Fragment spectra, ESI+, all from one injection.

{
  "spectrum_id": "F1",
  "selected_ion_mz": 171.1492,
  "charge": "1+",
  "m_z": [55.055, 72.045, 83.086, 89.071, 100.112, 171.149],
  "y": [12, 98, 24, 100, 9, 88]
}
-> C9H19N2O+; most likely C9H18N2O as [M+H]+. No structure assigned. Estimated probability 0.90. RT 1.8 min.
Peak assignments: 171.149 C9H19N2O+ (precursor); 100.112 C6H14N+ (loss of C3H5NO); 89.071 C3H9N2O+ (loss of C6H10); 83.086 C6H11+ (loss of C3H8N2O); 72.045 C3H6NO+ (loss of C6H13N); 55.055 C4H7+
Possible structures for C9H18N2O [M+H]+ (probability): 3-Cyclohexyl-1,1-dimethylurea, CN(C)C(=O)NC1CCCCC1: 0.28; none of these: 0.72

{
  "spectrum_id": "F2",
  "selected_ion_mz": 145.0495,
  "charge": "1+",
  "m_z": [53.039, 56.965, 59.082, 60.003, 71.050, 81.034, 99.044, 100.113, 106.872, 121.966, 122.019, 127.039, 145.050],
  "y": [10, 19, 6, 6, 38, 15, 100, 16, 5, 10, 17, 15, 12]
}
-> The ion is C6H9O4+. Possibly formed in the source. Estimated probability 1.00. RT 1.8 min.
Peak assignments: 145.050 C6H9O4+ (precursor); 127.039 C6H7O3+ (loss of H2O); 99.044 C5H7O2+ (loss of CH2O2); 81.034 C5H5O+ (loss of CH2O2 + H2O); 71.050 C4H7O+ (loss of C2H2O3); 53.039 C4H5+ (loss of C2H4O4)

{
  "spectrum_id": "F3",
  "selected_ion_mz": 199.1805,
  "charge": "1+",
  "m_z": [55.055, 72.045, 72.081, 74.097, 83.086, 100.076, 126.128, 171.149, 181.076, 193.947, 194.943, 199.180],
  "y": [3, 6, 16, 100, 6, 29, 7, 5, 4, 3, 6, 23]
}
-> C11H23N2O+; most likely C11H22N2O as [M+H]+. No structure assigned. Class: Organic carbonic acids and derivatives. Estimated probability 0.94. RT 1.8 min.
Peak assignments: 199.180 C11H23N2O+ (precursor); 171.149 C9H19N2O+ (loss of C2H4); 126.128 C8H16N+ (loss of C3H7NO); 100.076 C5H10NO+ (loss of C6H13N); 83.086 C6H11+; 74.097 C4H12N+; 72.081 C4H10N+; 72.045 C3H6NO+
Possible structures for C11H22N2O [M+H]+ (probability): 3-cyclohexyl-1,1-diethylurea, CCN(CC)C(=O)NC1CCCCC1: 0.41; none of these: 0.59

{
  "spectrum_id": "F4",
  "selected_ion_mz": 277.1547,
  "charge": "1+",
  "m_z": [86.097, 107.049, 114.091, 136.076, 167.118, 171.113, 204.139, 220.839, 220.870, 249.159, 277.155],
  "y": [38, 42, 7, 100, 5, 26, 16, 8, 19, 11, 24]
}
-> [M+H]+ of Cyclo(Tyr-Leu) (C15H20N2O3); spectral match. CC(C)CC1NC(=O)C(Cc2ccc(O)cc2)NC1=O Regioisomers cannot be ruled out by MS2. Class: Organic acids and derivatives > Carboxylic acids and derivatives. RT 1.8 min.
Peak assignments: 277.155 C15H21N2O3+ (precursor); 204.139 C13H18NO+ (loss of C2H3NO2); 171.113 C8H15N2O2+; 136.076 C8H10NO+; 107.049 C7H7O+; 86.097 C5H12N+

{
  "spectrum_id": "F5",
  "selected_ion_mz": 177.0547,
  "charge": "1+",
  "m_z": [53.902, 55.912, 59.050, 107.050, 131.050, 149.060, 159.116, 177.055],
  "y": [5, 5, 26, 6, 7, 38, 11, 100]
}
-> The ion is C10H9O3+. Estimated probability 1.00. RT 1.8 min.
Peak assignments: 177.055 C10H9O3+ (precursor); 149.060 C9H9O2+ (loss of CO); 131.050 C9H7O+ (loss of CH2O2); 107.050 C7H7O+ (loss of C3H2O2)
Possible structures for C10H8O3 [M+H]+ (probability): Naphthalene-1,4,5-triol, Oc1ccc(O)c2c(O)cccc12: 0.13; none of these: 0.87

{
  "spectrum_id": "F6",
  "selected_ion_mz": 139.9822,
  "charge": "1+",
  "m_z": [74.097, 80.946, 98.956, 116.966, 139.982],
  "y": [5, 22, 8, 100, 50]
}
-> Unassigned. RT 1.8 min.

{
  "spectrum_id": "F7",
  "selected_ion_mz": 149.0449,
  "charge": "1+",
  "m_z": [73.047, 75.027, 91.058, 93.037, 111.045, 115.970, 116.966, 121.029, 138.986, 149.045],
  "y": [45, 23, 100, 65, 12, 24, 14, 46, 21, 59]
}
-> Unknown. RT 1.8 min.

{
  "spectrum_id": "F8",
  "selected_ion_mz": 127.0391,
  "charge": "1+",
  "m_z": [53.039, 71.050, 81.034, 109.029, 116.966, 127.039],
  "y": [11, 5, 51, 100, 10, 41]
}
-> The ion is C6H7O3+. Estimated probability 1.00. RT 1.9 min.
Peak assignments: 127.039 C6H7O3+ (precursor); 109.029 C6H5O2+ (loss of H2O); 81.034 C5H5O+ (loss of CH2O2); 71.050 C4H7O+ (loss of C2O2); 53.039 C4H5+ (loss of C2H2O3)

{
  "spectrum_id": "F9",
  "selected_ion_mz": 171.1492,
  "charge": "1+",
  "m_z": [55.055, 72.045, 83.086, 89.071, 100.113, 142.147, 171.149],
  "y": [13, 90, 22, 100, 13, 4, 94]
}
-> C9H19N2O+; most likely C9H18N2O as [M+H]+. No structure assigned. Estimated probability 0.90. RT 1.9 min.
Peak assignments: 171.149 C9H19N2O+ (precursor); 100.113 C6H14N+ (loss of C3H5NO); 89.071 C3H9N2O+ (loss of C6H10); 83.086 C6H11+ (loss of C3H8N2O); 72.045 C3H6NO+ (loss of C6H13N); 55.055 C4H7+
Possible structures for C9H18N2O [M+H]+ (probability): 3-Cyclohexyl-1,1-dimethylurea, CN(C)C(=O)NC1CCCCC1: 0.28; none of these: 0.72

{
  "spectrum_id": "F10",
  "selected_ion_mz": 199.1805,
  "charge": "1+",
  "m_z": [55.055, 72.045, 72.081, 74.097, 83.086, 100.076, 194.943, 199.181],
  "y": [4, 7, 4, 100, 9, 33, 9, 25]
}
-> C11H23N2O+; most likely C11H22N2O as [M+H]+. No structure assigned. Class: Organic carbonic acids and derivatives. Estimated probability 0.95. RT 1.9 min.
Peak assignments: 199.181 C11H23N2O+ (precursor); 100.076 C5H10NO+ (loss of C6H13N); 83.086 C6H11+; 74.097 C4H12N+; 72.081 C4H10N+; 72.045 C3H6NO+
Possible structures for C11H22N2O [M+H]+ (probability): 3-cyclohexyl-1,1-diethylurea, CCN(CC)C(=O)NC1CCCCC1: 0.20; none of these: 0.80

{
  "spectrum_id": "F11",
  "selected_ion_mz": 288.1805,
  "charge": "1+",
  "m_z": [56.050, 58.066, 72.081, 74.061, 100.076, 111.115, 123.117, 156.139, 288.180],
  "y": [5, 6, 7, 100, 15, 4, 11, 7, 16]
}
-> C14H26NO5+; most likely C14H25NO5 as [M+H]+. No structure assigned. Estimated probability 0.99. RT 1.9 min.
Peak assignments: 288.180 C14H26NO5+ (precursor); 156.139 C9H18NO+; 123.117 C9H15+; 100.076 C5H10NO+; 74.061 C3H8NO+; 72.081 C4H10N+; 58.066 C3H8N+; 56.050 C3H6N+
Possible structures for C14H25NO5 [M+H]+ (probability): COC(=O)CCC(=O)OC1CC(C)(C)N(O)C(C)(C)C1: 0.16; CC1(C)CC(OC(=O)CCCC(=O)O)CC(C)(C)N1O (in silico): 0.11; CC(CC(=O)O)C(=O)OC1CC(C)(C)N(O)C(C)(C)C1: 0.04; none of these: 0.69

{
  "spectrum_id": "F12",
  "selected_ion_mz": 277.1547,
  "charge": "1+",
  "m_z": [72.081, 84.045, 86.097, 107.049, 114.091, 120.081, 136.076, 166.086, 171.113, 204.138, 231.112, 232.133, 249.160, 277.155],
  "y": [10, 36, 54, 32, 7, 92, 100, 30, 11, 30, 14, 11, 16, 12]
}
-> The ion is C15H21N2O3+. Class: Carboxylic acids and derivatives. Estimated probability 1.00. RT 1.9 min.
Peak assignments: 277.155 C15H21N2O3+ (precursor); 249.160 C14H21N2O2+ (loss of CO); 232.133 C14H18NO2+ (loss of CH3NO); 171.113 C8H15N2O2+; 166.086 C9H12NO2+; 136.076 C8H10NO+; 120.081 C8H10N+; 114.091 C6H12NO+; 107.049 C7H7O+; 86.097 C5H12N+; 84.045 C4H6NO+; 72.081 C4H10N+
Possible structures (probability): Cyclo(Tyr-Leu), CC(C)CC1NC(=O)C(Cc2ccc(O)cc2)NC1=O as [M+H]+: 0.22; CCC(C)C1NC(=O)C(Cc2ccc(O)cc2)NC1=O as [M+H]+: 0.21; H-Leu-Tyr-OH, CC(C)CC(N)C(=O)NC(Cc1ccc(O)cc1)C(=O)O as [M+H-H2O]+: 0.03; none of these: 0.54

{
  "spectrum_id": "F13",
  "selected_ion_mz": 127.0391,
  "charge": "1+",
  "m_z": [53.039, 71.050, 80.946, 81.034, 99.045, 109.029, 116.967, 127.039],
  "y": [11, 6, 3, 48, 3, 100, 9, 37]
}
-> The ion is C6H7O3+. Estimated probability 1.00. RT 1.9 min.
Peak assignments: 127.039 C6H7O3+ (precursor); 109.029 C6H5O2+ (loss of H2O); 81.034 C5H5O+ (loss of CH2O2); 71.050 C4H7O+ (loss of C2O2); 53.039 C4H5+ (loss of C2H2O3)

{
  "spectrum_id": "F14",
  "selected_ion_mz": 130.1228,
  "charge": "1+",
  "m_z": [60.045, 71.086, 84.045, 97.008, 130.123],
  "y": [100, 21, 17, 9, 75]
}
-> C7H16NO+; most likely C7H15NO as [M+H]+. No structure assigned. Estimated probability 0.95. RT 2.0 min.
Peak assignments: 130.123 C7H16NO+ (precursor); 71.086 C5H11+ (loss of C2H5NO); 60.045 C2H6NO+ (loss of C5H10)
Possible structures for C7H15NO [M+H]+ (probability): N-(2-methylbutyl)acetamide, CCC(C)CNC(C)=O: 0.11; N-pentylacetamide, CCCCCNC(C)=O: 0.09; N-(3-Methylbutyl)acetamide, CC(=O)NCCC(C)C: 0.07; none of these: 0.73

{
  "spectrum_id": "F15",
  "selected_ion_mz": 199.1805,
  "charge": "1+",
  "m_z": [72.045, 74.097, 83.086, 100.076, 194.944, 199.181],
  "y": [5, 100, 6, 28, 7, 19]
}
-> C11H23N2O+; most likely C11H22N2O as [M+H]+. No structure assigned. Class: Organic carbonic acids and derivatives. Estimated probability 0.96. RT 2.0 min.
Peak assignments: 199.181 C11H23N2O+ (precursor); 100.076 C5H10NO+ (loss of C6H13N); 83.086 C6H11+; 74.097 C4H12N+; 72.045 C3H6NO+
Possible structures for C11H22N2O [M+H]+ (probability): 3-cyclohexyl-1,1-diethylurea, CCN(CC)C(=O)NC1CCCCC1: 0.20; none of these: 0.80

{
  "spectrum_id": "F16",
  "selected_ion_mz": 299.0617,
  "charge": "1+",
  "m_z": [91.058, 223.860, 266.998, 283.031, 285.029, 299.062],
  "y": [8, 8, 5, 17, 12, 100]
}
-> Not annotated. RT 2.0 min.

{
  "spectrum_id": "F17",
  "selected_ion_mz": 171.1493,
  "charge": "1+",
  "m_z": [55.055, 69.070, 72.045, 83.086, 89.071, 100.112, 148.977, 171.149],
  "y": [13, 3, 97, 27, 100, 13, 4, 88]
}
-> C9H19N2O+; most likely C9H18N2O as [M+H]+. No structure assigned. Estimated probability 0.90. RT 2.0 min.
Peak assignments: 171.149 C9H19N2O+ (precursor); 100.112 C6H14N+ (loss of C3H5NO); 89.071 C3H9N2O+ (loss of C6H10); 83.086 C6H11+ (loss of C3H8N2O); 72.045 C3H6NO+ (loss of C6H13N); 55.055 C4H7+
Possible structures for C9H18N2O [M+H]+ (probability): 3-Cyclohexyl-1,1-dimethylurea, CN(C)C(=O)NC1CCCCC1: 0.28; none of these: 0.72

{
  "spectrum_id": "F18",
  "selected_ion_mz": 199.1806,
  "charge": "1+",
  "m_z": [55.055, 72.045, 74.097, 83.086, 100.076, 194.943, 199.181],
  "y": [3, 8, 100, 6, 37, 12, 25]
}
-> C11H23N2O+; most likely C11H22N2O as [M+H]+. No structure assigned. Class: Organic carbonic acids and derivatives. Estimated probability 0.96. RT 2.1 min.
Peak assignments: 199.181 C11H23N2O+ (precursor); 100.076 C5H10NO+ (loss of C6H13N); 83.086 C6H11+; 74.097 C4H12N+; 72.045 C3H6NO+
Possible structures for C11H22N2O [M+H]+ (probability): 3-cyclohexyl-1,1-diethylurea, CCN(CC)C(=O)NC1CCCCC1: 0.20; none of these: 0.80

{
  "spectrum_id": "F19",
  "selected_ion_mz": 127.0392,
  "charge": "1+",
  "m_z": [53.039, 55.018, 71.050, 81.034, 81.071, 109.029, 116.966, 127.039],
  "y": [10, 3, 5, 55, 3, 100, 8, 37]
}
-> The ion is C6H7O3+. Estimated probability 1.00. RT 2.1 min.
Peak assignments: 127.039 C6H7O3+ (precursor); 109.029 C6H5O2+ (loss of H2O); 81.034 C5H5O+ (loss of CH2O2); 71.050 C4H7O+ (loss of C2O2); 53.039 C4H5+ (loss of C2H2O3)

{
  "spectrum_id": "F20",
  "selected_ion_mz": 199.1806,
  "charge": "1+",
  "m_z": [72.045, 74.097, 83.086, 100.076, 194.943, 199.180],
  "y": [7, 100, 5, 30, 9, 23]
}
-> C11H23N2O+; most likely C11H22N2O as [M+H]+. No structure assigned. Class: Organic carbonic acids and derivatives. Estimated probability 0.96. RT 2.1 min.
Peak assignments: 199.180 C11H23N2O+ (precursor); 100.076 C5H10NO+ (loss of C6H13N); 83.086 C6H11+; 74.097 C4H12N+; 72.045 C3H6NO+
Possible structures for C11H22N2O [M+H]+ (probability): 3-cyclohexyl-1,1-diethylurea, CCN(CC)C(=O)NC1CCCCC1: 0.20; none of these: 0.80

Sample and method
Organisms in the study include: Botrytis cinerea, Bacillus subtilis
Mass spectrometer: Q Exactive HF
Preparation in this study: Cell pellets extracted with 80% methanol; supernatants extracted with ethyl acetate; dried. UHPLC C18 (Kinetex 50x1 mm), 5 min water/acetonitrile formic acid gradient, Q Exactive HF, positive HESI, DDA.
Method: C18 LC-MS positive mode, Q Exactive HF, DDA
Study: Botrytis-Bacillus - Interaction
